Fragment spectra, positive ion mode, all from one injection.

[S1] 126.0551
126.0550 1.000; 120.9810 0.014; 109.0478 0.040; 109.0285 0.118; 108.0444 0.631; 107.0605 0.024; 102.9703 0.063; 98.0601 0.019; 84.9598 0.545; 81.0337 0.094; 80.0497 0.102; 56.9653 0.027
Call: Likely formula C6H7NO2 ([M+H]+, ion C6H8NO2+). RT 1.5 min.
Possible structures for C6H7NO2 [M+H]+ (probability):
  0.11 4-aminobenzene-1,3-diol, Nc1ccc(O)cc1O
  0.11 4-Aminocatechol, Nc1ccc(O)c(O)c1
  0.07 3-aminobenzene-1,2-diol, Nc1cccc(O)c1O
  0.05 2-aminobenzene-1,3-diol, Nc1c(O)cccc1O
  0.04 aminohydroquinone, Nc1cc(O)ccc1O
  0.62 none of these
Peak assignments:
  80.0497 C5H6N+
  81.0337 C5H5O+
  108.0444 C6H6NO+
  109.0285 C6H5O2+
  126.0550 C6H8NO2+ (precursor)

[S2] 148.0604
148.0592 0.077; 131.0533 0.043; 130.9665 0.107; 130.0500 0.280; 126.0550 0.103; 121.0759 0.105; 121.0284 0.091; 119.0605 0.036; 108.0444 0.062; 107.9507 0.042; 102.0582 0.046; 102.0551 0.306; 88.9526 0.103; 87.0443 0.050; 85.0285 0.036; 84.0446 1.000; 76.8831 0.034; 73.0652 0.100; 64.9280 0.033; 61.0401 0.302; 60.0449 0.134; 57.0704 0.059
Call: Best structure, with high confidence: glutamic acid, NC(CCC(=O)O)C(=O)O (C5H9NO4, [M+H]+). RT 1.4 min.
Possible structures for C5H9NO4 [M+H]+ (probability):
  0.92 glutamic acid, NC(CCC(=O)O)C(=O)O
  0.08 none of these
Peak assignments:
  57.0704 C4H9+
  60.0449 C2H6NO+
  73.0652 C4H9O+
  84.0446 C4H6NO+
  87.0443 C4H7O2+
  102.0551 C4H8NO2+
  130.0500 C5H8NO3+
  148.0592 C5H10NO4+ (precursor)

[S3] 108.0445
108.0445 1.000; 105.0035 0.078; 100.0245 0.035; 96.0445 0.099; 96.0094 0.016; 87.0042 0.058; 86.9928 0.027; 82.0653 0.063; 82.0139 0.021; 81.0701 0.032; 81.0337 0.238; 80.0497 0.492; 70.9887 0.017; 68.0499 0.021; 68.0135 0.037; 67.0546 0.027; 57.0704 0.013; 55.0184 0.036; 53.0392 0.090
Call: Composition C6H6NO+; not identified further. RT 1.7 min.
Possible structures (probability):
  0.18 3-amino-4-hydroxycyclohexa-2,5-dien-1-one, NC1=CC(=O)C=CC1O as [M+H-H2O]+
  0.05 Pyridine-3-carbaldehyde, O=Cc1cccnc1 as [M+H]+
  0.77 none of these
Peak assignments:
  53.0392 C4H5+
  55.0184 C3H3O+
  68.0135 C3H2NO+
  80.0497 C5H6N+
  81.0337 C5H5O+
  108.0445 C6H6NO+ (precursor)

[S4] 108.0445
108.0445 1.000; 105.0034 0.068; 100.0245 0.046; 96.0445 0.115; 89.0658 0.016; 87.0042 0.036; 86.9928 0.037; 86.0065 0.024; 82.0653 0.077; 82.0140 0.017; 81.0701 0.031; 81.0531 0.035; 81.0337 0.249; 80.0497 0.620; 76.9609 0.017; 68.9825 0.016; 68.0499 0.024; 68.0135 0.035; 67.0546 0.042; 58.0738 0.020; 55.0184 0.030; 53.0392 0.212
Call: Composition C6H6NO+; not identified further. RT 1.5 min.
Possible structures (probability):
  0.18 3-amino-4-hydroxycyclohexa-2,5-dien-1-one, NC1=CC(=O)C=CC1O as [M+H-H2O]+
  0.05 Pyridine-3-carbaldehyde, O=Cc1cccnc1 as [M+H]+
  0.77 none of these
Peak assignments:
  53.0392 C4H5+
  55.0184 C3H3O+
  68.0135 C3H2NO+
  80.0497 C5H6N+
  81.0337 C5H5O+
  108.0445 C6H6NO+ (precursor)

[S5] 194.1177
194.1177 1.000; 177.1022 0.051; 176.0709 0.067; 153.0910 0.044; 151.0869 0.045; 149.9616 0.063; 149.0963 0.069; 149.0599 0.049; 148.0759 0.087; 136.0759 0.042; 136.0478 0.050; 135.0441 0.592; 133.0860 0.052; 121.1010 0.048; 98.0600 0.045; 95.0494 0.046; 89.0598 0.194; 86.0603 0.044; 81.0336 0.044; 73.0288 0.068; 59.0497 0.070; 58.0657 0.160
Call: Composition C11H16NO2+; not identified further. RT 1.6 min.
Possible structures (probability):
  0.21 (3-carboxyphenyl)methyl-trimethylazanium, C[N+](C)(C)Cc1cccc(C(=O)O)c1 as [M]+
  0.15 (4-carboxyphenyl)methyl-trimethylazanium, C[N+](C)(C)Cc1ccc(C(=O)O)cc1 as [M]+
  0.08 1,3-Benzodioxolylbutanamine, CCC(N)Cc1ccc2c(c1)OCO2 as [M+H]+
  0.03 C[N+](C)(C)Cc1ccc2c(c1)OCO2 as [M]+ (in silico)
  0.53 none of these
Peak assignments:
  58.0657 C3H8N+
  59.0497 C3H7O+
  73.0288 C3H5O2+
  81.0336 C5H5O+
  86.0603 C4H8NO+
  95.0494 C6H7O+
  98.0600 C5H8NO+
  121.1010 C9H13+
  135.0441 C8H7O2+
  136.0759 C8H10NO+
  148.0759 C9H10NO+
  149.0599 C9H9O2+
  149.0963 C10H13O+
  153.0910 C9H13O2+
  194.1177 C11H16NO2+ (precursor)

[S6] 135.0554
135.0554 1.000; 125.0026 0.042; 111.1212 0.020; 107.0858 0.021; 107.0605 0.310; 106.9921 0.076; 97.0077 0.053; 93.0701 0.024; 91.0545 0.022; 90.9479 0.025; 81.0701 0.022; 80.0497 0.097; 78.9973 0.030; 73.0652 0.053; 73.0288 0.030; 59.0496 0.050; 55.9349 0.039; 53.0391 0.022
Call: Composition C7H7N2O+; not identified further. RT 1.7 min.
Peak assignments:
  53.0391 C4H5+
  80.0497 C5H6N+
  107.0605 C6H7N2+
  135.0554 C7H7N2O+ (precursor)

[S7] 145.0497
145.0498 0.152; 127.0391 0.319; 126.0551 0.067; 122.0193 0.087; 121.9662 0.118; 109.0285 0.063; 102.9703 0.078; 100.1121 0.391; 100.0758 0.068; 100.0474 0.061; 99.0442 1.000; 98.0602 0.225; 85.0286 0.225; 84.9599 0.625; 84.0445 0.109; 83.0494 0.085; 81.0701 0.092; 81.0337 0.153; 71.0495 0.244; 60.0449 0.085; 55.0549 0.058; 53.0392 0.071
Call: Composition C6H9O4+; not identified further. RT 1.6 min.
Peak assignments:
  53.0392 C4H5+
  55.0549 C4H7+
  71.0495 C4H7O+
  81.0337 C5H5O+
  83.0494 C5H7O+
  85.0286 C4H5O2+
  99.0442 C5H7O2+
  109.0285 C6H5O2+
  127.0391 C6H7O3+
  145.0498 C6H9O4+ (precursor)

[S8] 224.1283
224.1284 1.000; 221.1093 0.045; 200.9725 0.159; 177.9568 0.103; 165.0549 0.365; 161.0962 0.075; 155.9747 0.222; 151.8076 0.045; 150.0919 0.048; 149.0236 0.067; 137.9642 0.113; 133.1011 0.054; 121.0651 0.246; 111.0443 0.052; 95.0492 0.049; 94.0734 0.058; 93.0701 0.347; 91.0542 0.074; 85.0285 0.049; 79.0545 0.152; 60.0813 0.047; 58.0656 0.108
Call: Composition C12H18NO3+; not identified further. RT 1.7 min.
Peak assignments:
  58.0656 C3H8N+
  60.0813 C3H10N+
  79.0545 C6H7+
  85.0285 C4H5O2+
  91.0542 C7H7+
  93.0701 C7H9+
  95.0492 C6H7O+
  111.0443 C6H7O2+
  121.0651 C8H9O+
  133.1011 C10H13+
  150.0919 C9H12NO+
  161.0962 C11H13O+
  165.0549 C9H9O3+
  224.1284 C12H18NO3+ (precursor)

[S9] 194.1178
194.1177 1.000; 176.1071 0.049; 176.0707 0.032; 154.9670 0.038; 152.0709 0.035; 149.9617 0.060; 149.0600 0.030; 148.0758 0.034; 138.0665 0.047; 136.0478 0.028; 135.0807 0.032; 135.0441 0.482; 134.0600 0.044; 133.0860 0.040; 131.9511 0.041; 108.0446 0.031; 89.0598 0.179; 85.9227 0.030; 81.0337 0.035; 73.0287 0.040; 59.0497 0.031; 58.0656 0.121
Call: Composition C11H16NO2+; not identified further. RT 1.7 min.
Possible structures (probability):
  0.27 isoproterenol, CC(C)NCC(O)c1ccc(O)c(O)c1 as [M+H-H2O]+
  0.04 4-[2-(propan-2-ylamino)ethyl]cyclohexa-3,5-diene-1,2-dione, CC(C)NCCC1=CC(=O)C(=O)C=C1 as [M+H]+
  0.04 1,3-Benzodioxolylbutanamine, CCC(N)Cc1ccc2c(c1)OCO2 as [M+H]+
  0.65 none of these
Peak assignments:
  58.0656 C3H8N+
  59.0497 C3H7O+
  73.0287 C3H5O2+
  81.0337 C5H5O+
  108.0446 C6H6NO+
  134.0600 C8H8NO+
  135.0441 C8H7O2+
  135.0807 C9H11O+
  148.0758 C9H10NO+
  149.0600 C9H9O2+
  152.0709 C8H10NO2+
  176.1071 C11H14NO+
  194.1177 C11H16NO2+ (precursor)

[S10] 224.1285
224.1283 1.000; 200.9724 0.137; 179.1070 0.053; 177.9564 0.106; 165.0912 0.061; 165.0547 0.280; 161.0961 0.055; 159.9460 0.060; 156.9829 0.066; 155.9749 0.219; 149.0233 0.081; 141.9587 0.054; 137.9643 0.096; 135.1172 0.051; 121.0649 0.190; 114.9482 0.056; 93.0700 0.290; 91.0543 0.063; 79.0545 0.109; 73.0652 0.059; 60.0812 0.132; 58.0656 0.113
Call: Composition C12H18NO3+; not identified further. RT 1.5 min.
Peak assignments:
  58.0656 C3H8N+
  60.0812 C3H10N+
  73.0652 C4H9O+
  79.0545 C6H7+
  91.0543 C7H7+
  93.0700 C7H9+
  121.0649 C8H9O+
  135.1172 C10H15+
  161.0961 C11H13O+
  165.0547 C9H9O3+
  165.0912 C10H13O2+
  179.1070 C11H15O2+
  224.1283 C12H18NO3+ (precursor)

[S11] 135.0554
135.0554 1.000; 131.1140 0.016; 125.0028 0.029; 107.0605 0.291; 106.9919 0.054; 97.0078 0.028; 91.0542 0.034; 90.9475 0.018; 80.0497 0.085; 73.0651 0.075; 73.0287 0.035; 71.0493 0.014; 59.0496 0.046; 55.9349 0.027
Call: Composition C7H7N2O+; not identified further. RT 1.9 min.
Peak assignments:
  80.0497 C5H6N+
  107.0605 C6H7N2+
  135.0554 C7H7N2O+ (precursor)

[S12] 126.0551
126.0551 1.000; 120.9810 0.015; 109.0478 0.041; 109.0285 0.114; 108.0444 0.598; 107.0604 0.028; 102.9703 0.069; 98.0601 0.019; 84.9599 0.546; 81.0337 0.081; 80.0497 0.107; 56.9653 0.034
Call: Likely formula C6H7NO2 ([M+H]+, ion C6H8NO2+). RT 1.7 min.
Possible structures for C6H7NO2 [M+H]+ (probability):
  0.11 4-aminobenzene-1,3-diol, Nc1ccc(O)cc1O
  0.11 4-Aminocatechol, Nc1ccc(O)c(O)c1
  0.07 3-aminobenzene-1,2-diol, Nc1cccc(O)c1O
  0.05 2-aminobenzene-1,3-diol, Nc1c(O)cccc1O
  0.04 aminohydroquinone, Nc1cc(O)ccc1O
  0.62 none of these
Peak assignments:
  80.0497 C5H6N+
  81.0337 C5H5O+
  108.0444 C6H6NO+
  109.0285 C6H5O2+
  126.0551 C6H8NO2+ (precursor)

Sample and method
Sample origin: Homo sapiens
Instrument: Q Exactive
Study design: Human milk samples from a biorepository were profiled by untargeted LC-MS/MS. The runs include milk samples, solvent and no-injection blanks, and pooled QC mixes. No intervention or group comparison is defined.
Material: human milk
Repository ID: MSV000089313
